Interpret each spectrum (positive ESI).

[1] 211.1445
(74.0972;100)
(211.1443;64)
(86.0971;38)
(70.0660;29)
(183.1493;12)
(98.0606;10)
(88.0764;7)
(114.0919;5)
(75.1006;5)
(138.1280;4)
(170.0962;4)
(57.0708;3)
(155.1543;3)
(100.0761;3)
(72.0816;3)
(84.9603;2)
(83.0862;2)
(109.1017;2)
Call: Composition C11H19N2O2+; not identified further. Class: Carboxylic acids and derivatives. Estimated probability 1.00. Retention 99 s.
Assigned peaks: 70.0660: C4H8N+ | 74.0972: C4H12N+ | 86.0971: C5H12N+ | 88.0764: C4H10NO+ | 98.0606: C5H8NO+ | 114.0919: C6H12NO+ (loss of C5H7NO) | 138.1280: C9H16N+ (loss of C2H3NO2) | 183.1493: C10H19N2O+ (loss of CO) | 211.1443: C11H19N2O2+ (precursor)

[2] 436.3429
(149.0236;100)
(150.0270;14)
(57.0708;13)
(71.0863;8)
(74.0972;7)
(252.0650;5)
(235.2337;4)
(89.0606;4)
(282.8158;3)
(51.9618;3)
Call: C26H46NO4+; most likely C26H42O4 as [M+NH4]+. No structure assigned. Class: Benzene and substituted derivatives. Estimated probability 0.92. Retention 105 s.
Assigned peaks: 57.0708: C4H9+ | 71.0863: C5H11+ | 149.0236: C8H5O3+

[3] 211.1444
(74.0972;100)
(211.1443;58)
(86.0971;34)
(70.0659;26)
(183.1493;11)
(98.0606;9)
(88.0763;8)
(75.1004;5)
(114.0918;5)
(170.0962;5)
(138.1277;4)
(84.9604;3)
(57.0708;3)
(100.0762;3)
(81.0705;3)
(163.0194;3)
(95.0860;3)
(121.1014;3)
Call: Composition C11H19N2O2+; not identified further. Class: Carboxylic acids and derivatives. Estimated probability 1.00. Retention 121 s.
Assigned peaks: 70.0659: C4H8N+ | 74.0972: C4H12N+ | 86.0971: C5H12N+ | 88.0763: C4H10NO+ | 98.0606: C5H8NO+ | 114.0918: C6H12NO+ (loss of C5H7NO) | 183.1493: C10H19N2O+ (loss of CO) | 211.1443: C11H19N2O2+ (precursor)

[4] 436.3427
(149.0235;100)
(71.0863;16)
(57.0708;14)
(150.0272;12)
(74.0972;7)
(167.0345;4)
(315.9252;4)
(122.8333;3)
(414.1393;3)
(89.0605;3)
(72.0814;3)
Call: C26H46NO4+; most likely C26H42O4 as [M+NH4]+. No structure assigned. Class: Benzene and substituted derivatives. Estimated probability 0.94. Retention 146 s.
Assigned peaks: 57.0708: C4H9+ | 71.0863: C5H11+ | 149.0235: C8H5O3+

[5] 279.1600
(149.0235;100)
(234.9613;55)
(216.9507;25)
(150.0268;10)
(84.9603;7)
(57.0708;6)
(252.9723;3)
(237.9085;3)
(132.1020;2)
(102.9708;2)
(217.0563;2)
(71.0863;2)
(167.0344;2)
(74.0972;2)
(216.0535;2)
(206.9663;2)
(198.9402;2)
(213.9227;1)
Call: C16H23O4+; most likely C16H22O4 as [M+H]+. No structure assigned. Class: Benzene and substituted derivatives. Estimated probability 0.98. Retention 158 s.
Possible structures for C16H22O4 [M+H]+ (probability): 30% Dibutyl phthalate, CCCCOC(=O)c1ccccc1C(=O)OCCCC | 15% Diisobutyl phthalate, CC(C)COC(=O)c1ccccc1C(=O)OCC(C)C | 3% MEHP, CCCCC(CC)COC(=O)c1ccccc1C(=O)O | 52% not listed
Assigned peaks: 57.0708: C4H9+ | 149.0235: C8H5O3+

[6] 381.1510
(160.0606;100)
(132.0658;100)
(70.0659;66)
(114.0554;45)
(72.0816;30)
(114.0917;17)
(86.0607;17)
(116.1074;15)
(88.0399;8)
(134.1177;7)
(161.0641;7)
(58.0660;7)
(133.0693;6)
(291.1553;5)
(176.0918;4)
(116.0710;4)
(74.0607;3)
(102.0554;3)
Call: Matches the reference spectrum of EGTA. Formula C14H24N2O10, ion [M+H]+, structure O=C(O)CN(CCOCCOCCN(CC(=O)O)CC(=O)O)CC(=O)O. Compound class: Organic acids and derivatives > Carboxylic acids and derivatives. Retention 175 s.
Assigned peaks: 58.0660: C3H8N+ | 70.0659: C4H8N+ | 72.0816: C4H10N+ | 74.0607: C3H8NO+ | 86.0607: C4H8NO+ | 88.0399: C3H6NO2+ | 102.0554: C4H8NO2+ | 114.0554: C5H8NO2+ | 114.0917: C6H12NO+ | 116.0710: C5H10NO2+ | 116.1074: C6H14NO+ | 132.0658: C5H10NO3+ | 134.1177: C6H16NO2+ | 160.0606: C6H10NO4+ (*CCN(CC(=O)O)CC(=O)O) | 176.0918: C7H14NO4+ | 291.1553: C12H23N2O6+ (loss of C2H2O4)

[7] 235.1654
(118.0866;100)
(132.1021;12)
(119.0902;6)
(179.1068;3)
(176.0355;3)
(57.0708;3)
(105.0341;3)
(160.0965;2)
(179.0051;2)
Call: Composition C10H23N2O4+; not identified further. Estimated probability 0.96. Retention 178 s.
Assigned peaks: 118.0866: C5H12NO2+ | 132.1021: C6H14NO2+

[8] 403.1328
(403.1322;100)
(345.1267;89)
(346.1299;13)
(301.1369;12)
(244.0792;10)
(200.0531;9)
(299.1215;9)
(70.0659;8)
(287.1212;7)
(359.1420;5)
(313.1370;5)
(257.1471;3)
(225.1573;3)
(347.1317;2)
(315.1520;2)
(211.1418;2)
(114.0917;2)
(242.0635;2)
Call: [M+Na]+ of EGTA (C14H24N2O10); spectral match. O=C(O)CN(CCOCCOCCN(CC(=O)O)CC(=O)O)CC(=O)O. (Organic acids and derivatives > Carboxylic acids and derivatives). Retention 179 s.
Assigned peaks: 70.0659: C4H8N+ | 114.0917: C6H12NO+ | 200.0531: C6H11NNaO5+ | 211.1418: C9H20N2NaO2+ | 225.1573: C10H22N2NaO2+ | 242.0635: C8H13NNaO6+ | 244.0792: C8H15NNaO6+ | 257.1471: C10H22N2NaO4+ | 287.1212: C10H20N2NaO6+ | 299.1215: C11H20N2NaO6+ | 301.1369: C11H22N2NaO6+ | 313.1370: C12H22N2NaO6+ (loss of C2H2O4) | 345.1267: C12H22N2NaO8+ (loss of C2H2O2) | 359.1420: C13H24N2NaO8+ (loss of CO2) | 403.1322: C14H24N2NaO10+ (precursor)

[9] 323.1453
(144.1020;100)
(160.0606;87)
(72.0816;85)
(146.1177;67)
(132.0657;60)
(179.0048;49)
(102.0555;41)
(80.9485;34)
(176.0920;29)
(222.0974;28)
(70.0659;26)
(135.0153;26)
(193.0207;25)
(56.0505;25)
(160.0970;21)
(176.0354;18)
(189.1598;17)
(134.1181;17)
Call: C12H23N2O8+; most likely C12H22N2O8 as [M+H]+. No structure assigned. Class: Carboxylic acids and derivatives. Estimated probability 0.92. Retention 180 s.
Possible structures for C12H22N2O8 [M+H]+ (probability): 19% O=C(O)CNCCOCCOCCN(CC(=O)O)CC(=O)O (in silico) | 81% not listed
Assigned peaks: 56.0505: C3H6N+ | 70.0659: C4H8N+ | 72.0816: C4H10N+ | 102.0555: C4H8NO2+ | 132.0657: C5H10NO3+ | 134.1181: C6H16NO2+ | 144.1020: C7H14NO2+ | 146.1177: C7H16NO2+ | 160.0606: C6H10NO4+ | 160.0970: C7H14NO3+ | 176.0354: C9H6NO3+ | 176.0920: C7H14NO4+ | 189.1598: C9H21N2O2+ | 222.0974: C8H16NO6+

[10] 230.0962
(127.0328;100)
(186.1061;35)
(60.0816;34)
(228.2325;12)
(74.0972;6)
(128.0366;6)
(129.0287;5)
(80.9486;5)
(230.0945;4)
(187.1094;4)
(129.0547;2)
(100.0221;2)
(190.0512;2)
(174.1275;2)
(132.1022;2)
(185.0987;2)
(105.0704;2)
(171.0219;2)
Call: Composition C9H16N3O2S+; not identified further. Class: Carboxylic acids and derivatives. Estimated probability 1.00. Retention 187 s.
Assigned peaks: 60.0816: C3H10N+ | 74.0972: C4H12N+ | 127.0328: C5H7N2S+ | 186.1061: C8H16N3S+ (loss of CO2) | 230.0945: C9H16N3O2S+ (precursor)

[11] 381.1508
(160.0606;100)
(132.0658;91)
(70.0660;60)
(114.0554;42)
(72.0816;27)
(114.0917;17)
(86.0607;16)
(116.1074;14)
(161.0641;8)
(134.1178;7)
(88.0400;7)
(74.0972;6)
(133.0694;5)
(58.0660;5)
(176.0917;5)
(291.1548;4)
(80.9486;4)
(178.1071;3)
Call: [M+H]+, C14H24N2O10, O=C(O)CN(CCOCCOCCN(CC(=O)O)CC(=O)O)CC(=O)O, EGTA [level 2]. Compound class: Organic acids and derivatives > Carboxylic acids and derivatives. Retention 198 s.
Assigned peaks: 58.0660: C3H8N+ | 70.0660: C4H8N+ | 72.0816: C4H10N+ | 74.0972: C4H12N+ | 86.0607: C4H8NO+ | 88.0400: C3H6NO2+ | 114.0554: C5H8NO2+ | 114.0917: C6H12NO+ | 116.1074: C6H14NO+ | 132.0658: C5H10NO3+ | 134.1178: C6H16NO2+ | 160.0606: C6H10NO4+ (*CCN(CC(=O)O)CC(=O)O) | 176.0917: C7H14NO4+ | 178.1071: C7H16NO4+ | 291.1548: C12H23N2O6+ (loss of C2H2O4)

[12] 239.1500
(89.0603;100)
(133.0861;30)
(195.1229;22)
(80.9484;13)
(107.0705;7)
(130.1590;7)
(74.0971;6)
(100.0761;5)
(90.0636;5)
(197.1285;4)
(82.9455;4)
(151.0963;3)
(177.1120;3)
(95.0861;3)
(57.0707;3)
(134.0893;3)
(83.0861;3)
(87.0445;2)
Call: Composition C10H23O6+; not identified further. Class: Organooxygen compounds. Possibly formed in the source. Estimated probability 0.99. Retention 204 s.
Assigned peaks: 89.0603: C4H9O2+ | 107.0705: C4H11O3+ | 195.1229: C8H19O5+ (loss of C2H4O)

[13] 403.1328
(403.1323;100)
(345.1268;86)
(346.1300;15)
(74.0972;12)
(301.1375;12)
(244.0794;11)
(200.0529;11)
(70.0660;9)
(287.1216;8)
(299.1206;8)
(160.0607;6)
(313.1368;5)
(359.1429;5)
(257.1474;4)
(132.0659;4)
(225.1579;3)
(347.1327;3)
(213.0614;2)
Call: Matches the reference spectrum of EGTA. Formula C14H24N2O10, ion [M+Na]+, structure OC(=O)CN(CCOCCOCCN(CC(=O)O)CC(=O)O)CC(=O)O. Belongs to Organic acids and derivatives > Carboxylic acids and derivatives. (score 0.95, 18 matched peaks). Retention 211 s.
Assigned peaks: 70.0660: C4H8N+ | 74.0972: C4H12N+ | 132.0659: C5H10NO3+ | 160.0607: C6H10NO4+ (*CCN(CC(=O)O)CC(=O)O) | 200.0529: C6H11NNaO5+ | 213.0614: C6H13O8+ | 225.1579: C10H22N2NaO2+ | 244.0794: C8H15NNaO6+ | 257.1474: C10H22N2NaO4+ | 287.1216: C10H20N2NaO6+ | 301.1375: C11H22N2NaO6+ | 313.1368: C12H22N2NaO6+ (loss of C2H2O4) | 345.1268: C12H22N2NaO8+ (loss of C2H2O2) | 359.1429: C13H24N2NaO8+ (loss of CO2) | 403.1323: C14H24N2NaO10+ (precursor)

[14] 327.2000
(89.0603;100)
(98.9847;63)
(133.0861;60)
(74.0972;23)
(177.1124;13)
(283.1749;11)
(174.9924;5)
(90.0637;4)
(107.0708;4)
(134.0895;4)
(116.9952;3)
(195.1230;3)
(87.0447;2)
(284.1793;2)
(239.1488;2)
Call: [M+H]+ of C14H30O8: heptaethylene glycol, OCCOCCOCCOCCOCCOCCOCCO, or an isomer much like it. Class: Organooxygen compounds. Estimated probability 0.96. Retention 218 s.
Possible structures for C14H30O8 [M+H]+ (probability): 47% heptaethylene glycol, OCCOCCOCCOCCOCCOCCOCCO | 53% not listed
Assigned peaks: 89.0603: C4H9O2+ | 177.1124: C8H17O4+ | 283.1749: C12H27O7+ (loss of C2H4O)

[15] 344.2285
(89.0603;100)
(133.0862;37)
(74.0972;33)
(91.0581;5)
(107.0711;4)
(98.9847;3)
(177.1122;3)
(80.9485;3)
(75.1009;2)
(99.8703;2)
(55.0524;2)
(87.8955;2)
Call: Composition C14H34NO8+; not identified further. Class: Organooxygen compounds. Estimated probability 1.00. Retention 230 s.
Assigned peaks: 89.0603: C4H9O2+

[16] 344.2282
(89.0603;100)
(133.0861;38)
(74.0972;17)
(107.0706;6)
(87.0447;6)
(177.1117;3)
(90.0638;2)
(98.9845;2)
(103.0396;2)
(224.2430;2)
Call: [M+NH4]+ of C14H30O8: heptaethylene glycol, OCCOCCOCCOCCOCCOCCOCCO, or an isomer much like it. Class: Organooxygen compounds. Estimated probability 0.94. Retention 415 s.
Possible structures for C14H30O8 [M+NH4]+ (probability): 46% heptaethylene glycol, OCCOCCOCCOCCOCCOCCOCCO | 54% not listed
Assigned peaks: 87.0447: C4H7O2+ | 89.0603: C4H9O2+ | 107.0706: C4H11O3+

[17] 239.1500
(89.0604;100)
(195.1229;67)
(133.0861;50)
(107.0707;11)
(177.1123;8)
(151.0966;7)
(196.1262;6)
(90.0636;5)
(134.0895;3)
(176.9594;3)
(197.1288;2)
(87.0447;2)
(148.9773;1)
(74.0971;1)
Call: Composition C10H23O6+; not identified further. Class: Organooxygen compounds. Possibly formed in the source. Estimated probability 1.00. Retention 422 s.
Assigned peaks: 89.0604: C4H9O2+ | 107.0707: C4H11O3+ | 151.0966: C6H15O4+ (loss of C4H8O2) | 177.1123: C8H17O4+ (loss of C2H6O2) | 195.1229: C8H19O5+ (loss of C2H4O)

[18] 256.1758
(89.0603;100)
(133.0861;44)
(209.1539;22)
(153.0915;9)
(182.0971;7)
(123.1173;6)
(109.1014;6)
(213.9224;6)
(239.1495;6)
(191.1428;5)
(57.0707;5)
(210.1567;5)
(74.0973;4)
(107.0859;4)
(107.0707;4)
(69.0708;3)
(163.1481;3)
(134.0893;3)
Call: Composition C10H26NO6+; not identified further. Estimated probability 0.99. Retention 423 s.
Possible structures for C10H22O6 [M+NH4]+ (probability): 31% pentaethylene glycol, OCCOCCOCCOCCOCCO | 69% not listed
Assigned peaks: 57.0707: C4H9+ | 89.0603: C4H9O2+ | 109.1014: C8H13+ | 123.1173: C9H15+ | 153.0915: C9H13O2+ | 239.1495: C10H23O6+ (loss of NH3)

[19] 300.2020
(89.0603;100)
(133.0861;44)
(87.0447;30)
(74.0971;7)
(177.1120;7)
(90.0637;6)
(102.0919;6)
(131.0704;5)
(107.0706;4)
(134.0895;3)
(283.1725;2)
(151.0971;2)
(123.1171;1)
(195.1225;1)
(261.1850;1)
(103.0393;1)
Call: Composition C12H30NO7+; not identified further. Class: Organooxygen compounds. Estimated probability 1.00. Retention 433 s.
Assigned peaks: 87.0447: C4H7O2+ | 89.0603: C4H9O2+ | 107.0706: C4H11O3+ | 131.0704: C6H11O3+

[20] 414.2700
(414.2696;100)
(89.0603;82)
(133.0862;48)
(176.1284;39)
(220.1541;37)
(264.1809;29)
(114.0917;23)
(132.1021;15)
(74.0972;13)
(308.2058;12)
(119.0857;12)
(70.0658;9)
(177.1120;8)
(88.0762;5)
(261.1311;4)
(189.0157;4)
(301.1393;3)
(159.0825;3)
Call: Tentative composition C18H40NO9+. Estimated probability 0.69. Retention 439 s.
Possible structures for C18H39NO9 [M+H]+ (probability): 30% NCCOCCOCCOCCOCCOCCOCCOCCOCCO | 16% OCCOCCOCCNCCOCCOCCOCCOCCOCCO | 10% OCCOCCOCCOCCNCCOCCOCCOCCOCCO | 44% not listed
Assigned peaks: 70.0658: C4H8N+ | 74.0972: C4H12N+ | 88.0762: C4H10NO+ | 89.0603: C4H9O2+ | 114.0917: C6H12NO+ | 119.0857: C9H11+ | 132.1021: C6H14NO2+ | 176.1284: C8H18NO3+ | 177.1120: C8H17O4+ | 220.1541: C10H22NO4+ | 264.1809: C12H26NO5+ | 414.2696: C18H40NO9+ (precursor)

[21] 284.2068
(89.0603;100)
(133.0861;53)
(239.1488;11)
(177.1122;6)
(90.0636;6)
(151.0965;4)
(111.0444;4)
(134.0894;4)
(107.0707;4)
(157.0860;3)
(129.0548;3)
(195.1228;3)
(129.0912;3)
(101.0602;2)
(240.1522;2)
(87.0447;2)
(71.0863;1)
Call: C12H30NO6+; most likely C12H26O6 as [M+NH4]+. No structure assigned. Class: Organooxygen compounds. Estimated probability 0.91. Retention 450 s.
Possible structures for C12H26O6 [M+NH4]+ (probability): 54% 3,6,9,12,15-Pentaoxaheptadecan-1-ol, CCOCCOCCOCCOCCOCCO | 46% not listed
Assigned peaks: 89.0603: C4H9O2+ | 111.0444: C6H7O2+ | 151.0965: C6H15O4+ | 239.1488: C10H23O6+ (loss of C2H7N)

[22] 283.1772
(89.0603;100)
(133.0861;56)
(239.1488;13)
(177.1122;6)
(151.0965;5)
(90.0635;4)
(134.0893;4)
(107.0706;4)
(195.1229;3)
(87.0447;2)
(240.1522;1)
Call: Neutral formula C12H26O7 ([M+H]+); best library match Hexaethylene glycol, SMILES OCCOCCOCCOCCOCCOCCO. (Organooxygen compounds). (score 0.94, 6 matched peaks). Retention 452 s.
Assigned peaks: 87.0447: C4H7O2+ | 89.0603: C4H9O2+ (*CCOCCO) | 151.0965: C6H15O4+ (*OCCOCCOCCO) | 177.1122: C8H17O4+ (*CCOCCOCCOCCO) | 195.1229: C8H19O5+ (*OCCOCCOCCOCCO) | 239.1488: C10H23O6+ (loss of C2H4O)

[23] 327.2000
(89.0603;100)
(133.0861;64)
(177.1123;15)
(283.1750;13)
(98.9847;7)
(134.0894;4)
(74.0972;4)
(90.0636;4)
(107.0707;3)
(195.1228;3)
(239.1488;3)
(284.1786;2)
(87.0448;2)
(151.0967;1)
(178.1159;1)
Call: [M+H]+ of C14H30O8: heptaethylene glycol, OCCOCCOCCOCCOCCOCCOCCO. Class: Organooxygen compounds. Estimated probability 0.98. Retention 460 s.
Possible structures for C14H30O8 [M+H]+ (probability): 98% heptaethylene glycol, OCCOCCOCCOCCOCCOCCOCCO | 2% not listed
Assigned peaks: 89.0603: C4H9O2+ (*CCOCCO) | 177.1123: C8H17O4+ (*CCOCCOCCOCCO) | 283.1750: C12H27O7+ (loss of C2H4O)

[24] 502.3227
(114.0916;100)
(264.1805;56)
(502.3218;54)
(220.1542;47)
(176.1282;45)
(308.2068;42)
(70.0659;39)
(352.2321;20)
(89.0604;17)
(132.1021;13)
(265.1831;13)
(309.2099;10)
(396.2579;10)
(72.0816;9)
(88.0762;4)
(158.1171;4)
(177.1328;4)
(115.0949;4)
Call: C22H48NO11+; most likely C22H47NO11 as [M+H]+. No structure assigned. Estimated probability 0.93. Retention 462 s.
Possible structures for C22H47NO11 [M+H]+ (probability): 8% OCCOCCOCCOCCOCCNCCOCCOCCOCCOCCOCCO | 6% OCCOCCOCCOCCNCCOCCOCCOCCOCCOCCOCCO | 3% OCCOCCOCCOCCOCCN(CCO)CCOCCOCCOCCOCCO (in silico) | 83% not listed
Assigned peaks: 70.0659: C4H8N+ | 72.0816: C4H10N+ | 88.0762: C4H10NO+ | 89.0604: C4H9O2+ | 114.0916: C6H12NO+ | 132.1021: C6H14NO2+ | 176.1282: C8H18NO3+ | 220.1542: C10H22NO4+ | 264.1805: C12H26NO5+ | 308.2068: C14H30NO6+ | 502.3218: C22H48NO11+ (precursor)

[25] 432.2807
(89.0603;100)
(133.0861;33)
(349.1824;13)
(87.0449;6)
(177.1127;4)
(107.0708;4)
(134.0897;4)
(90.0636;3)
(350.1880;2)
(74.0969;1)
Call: [M+NH4]+ of C18H38O10: Nonaethylene glycol, OCCOCCOCCOCCOCCOCCOCCOCCOCCO, or an isomer much like it. Class: Organooxygen compounds. Estimated probability 0.91. Retention 472 s.
Possible structures for C18H38O10 [M+NH4]+ (probability): 42% Nonaethylene glycol, OCCOCCOCCOCCOCCOCCOCCOCCOCCO | 58% not listed
Assigned peaks: 87.0449: C4H7O2+ | 89.0603: C4H9O2+ | 177.1127: C8H17O4+

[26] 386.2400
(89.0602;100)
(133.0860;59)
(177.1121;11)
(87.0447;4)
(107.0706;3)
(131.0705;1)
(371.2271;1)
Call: C16H36NO9+; most likely C16H32O9 as [M+NH4]+. No structure assigned. Estimated probability 0.96. Retention 487 s.
Assigned peaks: 89.0602: C4H9O2+ | 177.1121: C8H17O4+

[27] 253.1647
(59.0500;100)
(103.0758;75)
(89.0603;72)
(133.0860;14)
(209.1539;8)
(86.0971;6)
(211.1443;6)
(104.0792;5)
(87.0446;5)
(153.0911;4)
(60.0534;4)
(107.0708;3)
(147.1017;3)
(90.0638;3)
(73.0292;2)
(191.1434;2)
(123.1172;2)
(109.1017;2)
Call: C11H24O6, [M+H]+: 2,5,8,11,14-Pentaoxahexadecan-16-ol or an isomer (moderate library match). COCCOCCOCCOCCOCCO. Compound class: Organic oxygen compounds > Organooxygen compounds. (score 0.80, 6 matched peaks). Retention 492 s.
Assigned peaks: 59.0500: C3H7O+ | 87.0446: C4H7O2+ | 89.0603: C4H9O2+ | 103.0758: C5H11O2+ | 147.1017: C7H15O3+

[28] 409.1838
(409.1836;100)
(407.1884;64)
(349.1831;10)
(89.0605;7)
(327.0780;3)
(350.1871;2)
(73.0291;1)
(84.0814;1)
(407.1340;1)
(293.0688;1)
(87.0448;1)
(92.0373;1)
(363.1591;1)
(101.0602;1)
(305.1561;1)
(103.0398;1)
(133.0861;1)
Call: Not annotated. Retention 494 s.

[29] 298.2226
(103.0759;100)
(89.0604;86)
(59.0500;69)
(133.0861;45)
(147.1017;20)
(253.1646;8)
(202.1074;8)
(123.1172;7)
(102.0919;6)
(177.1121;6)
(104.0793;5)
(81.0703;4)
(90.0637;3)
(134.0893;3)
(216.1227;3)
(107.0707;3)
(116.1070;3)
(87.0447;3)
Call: C13H32NO6+; most likely C13H28O6 as [M+NH4]+. No structure assigned. Class: Organooxygen compounds. Estimated probability 0.93. Retention 496 s.
Possible structures for C13H28O6 [M+NH4]+ (probability): 9% COCCOCCCOCCOCCOCCOC (in silico) | 3% OCCCOCCCOCCCOCCOCCO (in silico) | 88% not listed
Assigned peaks: 59.0500: C3H7O+ | 89.0604: C4H9O2+ | 103.0759: C5H11O2+ | 123.1172: C9H15+ | 147.1017: C7H15O3+ | 253.1646: C11H25O6+ (loss of C2H7N)

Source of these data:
Organism or sample type: Theonella swinhoei
MS platform: Q Exactive
Strain: yellow chemotype
Dataset: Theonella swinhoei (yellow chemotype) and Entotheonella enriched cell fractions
